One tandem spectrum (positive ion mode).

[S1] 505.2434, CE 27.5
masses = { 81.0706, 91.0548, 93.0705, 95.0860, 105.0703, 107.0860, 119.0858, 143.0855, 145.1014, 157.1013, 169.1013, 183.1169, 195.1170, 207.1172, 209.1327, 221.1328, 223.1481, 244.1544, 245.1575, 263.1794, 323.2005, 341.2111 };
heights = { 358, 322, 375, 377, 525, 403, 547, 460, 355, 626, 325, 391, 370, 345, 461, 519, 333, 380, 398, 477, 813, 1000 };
Ion formula C27H37O9+; adduct and structure open.
Peaks: 81.0706 C6H9+; 91.0548 C7H7+; 93.0705 C7H9+; 95.0860 C7H11+; 105.0703 C8H9+; 107.0860 C8H11+; 119.0858 C9H11+; 143.0855 C11H11+; 145.1014 C11H13+; 157.1013 C12H13+; 169.1013 C13H13+; 183.1169 C14H15+; 195.1170 C15H15+; 207.1172 C16H15+; 209.1327 C16H17+; 221.1328 C17H17+; 223.1481 C17H19+; 263.1794 C20H23+; 323.2005 C22H27O2+ (C5H10O7 lost); 341.2111 C22H29O3+ (C5H8O6 lost)

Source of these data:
Species named by the depositors: Melia azedarach
Instrument: Q Exactive
Title: Reference metabolome of Melia azedarach, several tissues, redundant spectra removed
